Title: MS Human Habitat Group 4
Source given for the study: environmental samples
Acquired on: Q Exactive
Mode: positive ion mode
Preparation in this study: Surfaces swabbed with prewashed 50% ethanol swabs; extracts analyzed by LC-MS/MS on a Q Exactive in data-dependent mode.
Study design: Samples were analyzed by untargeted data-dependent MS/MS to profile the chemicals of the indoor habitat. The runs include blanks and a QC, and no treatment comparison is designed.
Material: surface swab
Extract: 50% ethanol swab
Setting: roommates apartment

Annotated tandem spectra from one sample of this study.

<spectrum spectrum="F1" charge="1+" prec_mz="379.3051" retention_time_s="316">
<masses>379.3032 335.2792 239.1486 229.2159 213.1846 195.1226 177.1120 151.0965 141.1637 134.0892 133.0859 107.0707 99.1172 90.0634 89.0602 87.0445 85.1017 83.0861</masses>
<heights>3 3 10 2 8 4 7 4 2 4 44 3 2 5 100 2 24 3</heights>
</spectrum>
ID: Composition C20H43O6+; not identified further. Likely class: Organooxygen compounds. (p = 1.00).
Peaks: m/z 379.3032 precursor; m/z 239.1486 C10H23O6+; m/z 177.1120 C8H17O4+; m/z 133.0859 C6H13O3+; m/z 89.0602 C4H9O2+; m/z 85.1017 C6H13+

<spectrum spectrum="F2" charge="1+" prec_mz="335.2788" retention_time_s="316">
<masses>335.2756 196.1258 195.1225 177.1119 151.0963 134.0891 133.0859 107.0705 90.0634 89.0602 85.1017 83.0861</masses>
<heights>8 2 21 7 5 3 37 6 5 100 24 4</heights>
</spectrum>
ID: Composition C18H39O5+; not identified further. Likely class: Organooxygen compounds. (p = 1.00).
Peaks: m/z 335.2756 precursor; m/z 195.1225 C8H19O5+; m/z 151.0963 C6H15O4+; m/z 107.0705 C4H11O3+; m/z 85.1017 C6H13+

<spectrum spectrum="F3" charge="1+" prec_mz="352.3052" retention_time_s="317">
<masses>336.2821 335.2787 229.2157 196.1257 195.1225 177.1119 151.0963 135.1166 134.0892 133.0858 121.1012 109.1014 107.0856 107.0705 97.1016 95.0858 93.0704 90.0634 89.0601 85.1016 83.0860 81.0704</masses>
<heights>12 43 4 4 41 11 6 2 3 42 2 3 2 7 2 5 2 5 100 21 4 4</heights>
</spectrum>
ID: Ion C18H42NO5+, likely [M+NH4]+ of C18H38O5; structure open. Likely class: Organooxygen compounds. (p = 0.97).
Possible structures for C18H38O5 [M+NH4]+ (probability): 0.37 2-[2-[2-(2-decoxyethoxy)ethoxy]ethoxy]ethanol, CCCCCCCCCCOCCOCCOCCOCCO; 0.05 2-[2-[2-[2-(8-methylnonoxy)ethoxy]ethoxy]ethoxy]ethanol, CC(C)CCCCCCCOCCOCCOCCOCCO; 0.58 something else
Peaks: m/z 335.2787 C18H39O5+ loss of NH3; m/z 195.1225 C8H19O5+; m/z 151.0963 C6H15O4+; m/z 107.0705 C4H11O3+; m/z 95.0858 C7H11+; m/z 85.1016 C6H13+; m/z 83.0860 C6H11+; m/z 81.0704 C6H9+

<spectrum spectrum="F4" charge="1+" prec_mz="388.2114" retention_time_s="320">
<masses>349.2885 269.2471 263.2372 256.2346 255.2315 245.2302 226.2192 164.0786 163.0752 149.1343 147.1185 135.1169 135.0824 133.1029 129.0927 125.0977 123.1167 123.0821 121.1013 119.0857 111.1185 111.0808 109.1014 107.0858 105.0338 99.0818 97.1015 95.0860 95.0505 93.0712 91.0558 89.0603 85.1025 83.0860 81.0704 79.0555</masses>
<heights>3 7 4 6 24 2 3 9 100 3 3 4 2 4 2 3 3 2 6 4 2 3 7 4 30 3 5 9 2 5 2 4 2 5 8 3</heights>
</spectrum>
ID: Composition C22H30NO5+; not identified further. (p = 0.98).
Peaks: m/z 163.0752 C10H11O2+; m/z 135.1169 C10H15+; m/z 121.1013 C9H13+; m/z 109.1014 C8H13+; m/z 107.0858 C8H11+; m/z 105.0338 C7H5O+; m/z 97.1015 C7H13+; m/z 95.0860 C7H11+; m/z 83.0860 C6H11+; m/z 81.0704 C6H9+

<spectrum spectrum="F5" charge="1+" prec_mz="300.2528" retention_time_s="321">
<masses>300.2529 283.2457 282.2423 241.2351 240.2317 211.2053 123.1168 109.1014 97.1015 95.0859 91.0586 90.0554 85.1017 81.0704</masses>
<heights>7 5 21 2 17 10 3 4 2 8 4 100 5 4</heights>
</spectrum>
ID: Ion C17H34NO3+, likely [M+H]+ of C17H33NO3; structure open. Likely class: Carboxylic acids and derivatives. (p = 0.99).
Possible structures for C17H33NO3 [M+H]+ (probability): 0.38 3-(tetradecanoylamino)propanoic acid, CCCCCCCCCCCCCC(=O)NCCC(=O)O; 0.62 something else
Peaks: m/z 300.2529 precursor; m/z 282.2423 C17H32NO2+ loss of H2O; m/z 240.2317 C15H30NO+ loss of C2H4O2; m/z 211.2053 C14H27O+ loss of C3H7NO2; m/z 109.1014 C8H13+; m/z 95.0859 C7H11+; m/z 90.0554 C3H8NO2+; m/z 85.1017 C6H13+; m/z 81.0704 C6H9+

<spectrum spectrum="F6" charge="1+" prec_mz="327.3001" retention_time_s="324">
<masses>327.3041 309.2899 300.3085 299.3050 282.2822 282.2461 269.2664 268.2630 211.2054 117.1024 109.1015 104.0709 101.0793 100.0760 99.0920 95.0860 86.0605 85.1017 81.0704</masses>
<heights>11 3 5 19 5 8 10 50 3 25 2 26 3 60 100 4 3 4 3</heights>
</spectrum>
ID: Ion C19H39N2O2+, likely [M+H]+ of C19H38N2O2; structure open. (p = 0.84).
Peaks: m/z 327.3041 precursor; m/z 299.3050 C18H39N2O+ loss of CO; m/z 268.2630 C17H34NO+ loss of C2H5NO; m/z 117.1024 C5H13N2O+; m/z 104.0709 C4H10NO2+; m/z 100.0760 C5H10NO+; m/z 99.0920 C5H11N2+

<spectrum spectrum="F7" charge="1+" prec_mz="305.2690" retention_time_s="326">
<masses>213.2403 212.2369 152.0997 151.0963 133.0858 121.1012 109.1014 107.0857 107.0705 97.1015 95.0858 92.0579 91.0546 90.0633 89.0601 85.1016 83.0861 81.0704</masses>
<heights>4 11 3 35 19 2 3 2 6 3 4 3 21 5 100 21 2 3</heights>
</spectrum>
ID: Ion C17H37O4+, likely [M+H]+ of C17H36O4; structure open. Likely class: Organooxygen compounds. (p = 0.98).
Possible structures for C17H36O4 [M+H]+ (probability): 0.47 2-[2-(2-undecoxyethoxy)ethoxy]ethanol, CCCCCCCCCCCOCCOCCOCCO; 0.53 something else
Peaks: m/z 151.0963 C6H15O4+; m/z 107.0705 C4H11O3+; m/z 91.0546 C7H7+; m/z 85.1016 C6H13+

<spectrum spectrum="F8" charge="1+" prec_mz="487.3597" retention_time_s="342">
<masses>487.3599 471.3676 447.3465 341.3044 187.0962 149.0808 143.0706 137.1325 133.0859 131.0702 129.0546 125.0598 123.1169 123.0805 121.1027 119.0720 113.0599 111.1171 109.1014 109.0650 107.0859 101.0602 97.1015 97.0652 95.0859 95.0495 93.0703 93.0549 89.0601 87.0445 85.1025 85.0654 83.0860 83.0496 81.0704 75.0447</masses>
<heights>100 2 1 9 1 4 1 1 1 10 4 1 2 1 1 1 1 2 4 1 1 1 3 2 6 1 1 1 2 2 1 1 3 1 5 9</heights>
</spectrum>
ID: Ion C25H52NaO7+, likely [M+Na]+ of C25H52O7; structure open. Likely class: Organooxygen compounds. Another ion of the same compound would help confirm this. (p = 0.90).
Peaks: m/z 487.3599 precursor; m/z 341.3044 C21H41O3+; m/z 187.0962 C9H15O4+; m/z 149.0808 C6H13O4+; m/z 143.0706 C7H11O3+; m/z 137.1325 C10H17+; m/z 131.0702 C6H11O3+; m/z 129.0546 C6H9O3+; m/z 125.0598 C7H9O2+; m/z 123.1169 C9H15+; m/z 123.0805 C8H11O+; m/z 113.0599 C6H9O2+; m/z 111.1171 C8H15+; m/z 109.1014 C8H13+; m/z 109.0650 C7H9O+; m/z 107.0859 C8H11+; m/z 101.0602 C5H9O2+; m/z 97.1015 C7H13+; m/z 97.0652 C6H9O+; m/z 95.0859 C7H11+; m/z 95.0495 C6H7O+; m/z 93.0703 C7H9+; m/z 93.0549 C3H9O3+; m/z 87.0445 C4H7O2+; m/z 85.0654 C5H9O+; m/z 83.0860 C6H11+; m/z 83.0496 C5H7O+; m/z 81.0704 C6H9+; m/z 75.0447 C3H7O2+
